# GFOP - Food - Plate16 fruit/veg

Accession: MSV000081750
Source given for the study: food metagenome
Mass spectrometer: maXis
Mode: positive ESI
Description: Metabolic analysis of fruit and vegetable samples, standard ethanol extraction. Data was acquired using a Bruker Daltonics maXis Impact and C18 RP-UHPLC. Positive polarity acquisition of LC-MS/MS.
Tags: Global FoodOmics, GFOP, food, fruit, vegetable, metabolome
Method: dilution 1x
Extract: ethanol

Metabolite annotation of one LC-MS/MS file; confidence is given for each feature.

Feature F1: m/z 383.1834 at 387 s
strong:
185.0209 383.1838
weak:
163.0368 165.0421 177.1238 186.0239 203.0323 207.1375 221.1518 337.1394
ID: Likely formula C21H28O5 ([M+Na]+, ion C21H28NaO5+). Class: Coumarins and derivatives. Confidence 0.96.
Candidates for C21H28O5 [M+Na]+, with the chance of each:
  0.45 7'-O-Ethylmarmi, CCOC(C)(C)C(O)CCC(C)=CCOc1ccc2ccc(=O)oc2c1
  0.03 CCOC(CCC(C)=CCOc1ccc2ccc(=O)oc2c1)C(C)(C)O (in silico)
  0.52 something else
Peak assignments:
  m/z 383.1838 precursor
  m/z 221.1518 C12H22NaO2+
  m/z 207.1375 C13H19O2+
  m/z 203.0323 C9H8NaO4+
  m/z 185.0209 C9H6NaO3+
  m/z 163.0368 C7H8NaO3+

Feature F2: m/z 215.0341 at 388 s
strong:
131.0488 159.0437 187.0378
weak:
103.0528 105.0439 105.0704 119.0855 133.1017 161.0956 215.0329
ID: Likely formula C12H6O4 ([M+H]+, ion C12H7O4+). Confidence 0.92.
Peak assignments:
  m/z 215.0329 precursor
  m/z 187.0378 C11H7O3+ (CO lost)
  m/z 159.0437 C10H7O2+ (C2O2 lost)
  m/z 131.0488 C9H7O+ (C3O3 lost)

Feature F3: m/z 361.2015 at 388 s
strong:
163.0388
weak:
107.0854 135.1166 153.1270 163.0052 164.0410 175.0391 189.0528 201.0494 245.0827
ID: Likely formula C21H28O5 ([M+H]+, ion C21H29O5+). Class: Coumarins and derivatives. Confidence 0.97.
Candidates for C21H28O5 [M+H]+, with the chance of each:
  0.50 7'-O-Ethylmarmi, CCOC(C)(C)C(O)CCC(C)=CCOc1ccc2ccc(=O)oc2c1
  0.03 CCOC(CCC(C)=CCOc1ccc2ccc(=O)oc2c1)C(C)(C)O (in silico)
  0.47 something else
Peak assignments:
  m/z 175.0391 C10H7O3+
  m/z 163.0388 C9H7O3+
  m/z 153.1270 C10H17O+
  m/z 135.1166 C10H15+
  m/z 107.0854 C8H11+

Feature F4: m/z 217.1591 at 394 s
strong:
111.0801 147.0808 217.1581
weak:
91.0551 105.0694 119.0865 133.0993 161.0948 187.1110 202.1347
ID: The ion is C15H21O+. Confidence 1.00.
Peak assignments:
  m/z 217.1581 precursor
  m/z 202.1347 C14H18O+•
  m/z 187.1110 C13H15O+ (C2H6 lost)
  m/z 147.0808 C10H11O+ (C5H10 lost)
  m/z 111.0801 C7H11O+
  m/z 105.0694 C8H9+
  m/z 91.0551 C7H7+

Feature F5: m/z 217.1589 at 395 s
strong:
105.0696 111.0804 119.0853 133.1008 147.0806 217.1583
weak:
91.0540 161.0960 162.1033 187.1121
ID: The ion is C15H21O+. Confidence 1.00.
Peak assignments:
  m/z 217.1583 precursor
  m/z 187.1121 C13H15O+ (C2H6 lost)
  m/z 162.1033 C11H14O+•
  m/z 161.0960 C11H13O+ (C4H8 lost)
  m/z 147.0806 C10H11O+ (C5H10 lost)
  m/z 133.1008 C10H13+ (C5H8O lost)
  m/z 119.0853 C9H11+ (C6H10O lost)
  m/z 111.0804 C7H11O+
  m/z 105.0696 C8H9+
  m/z 91.0540 C7H7+
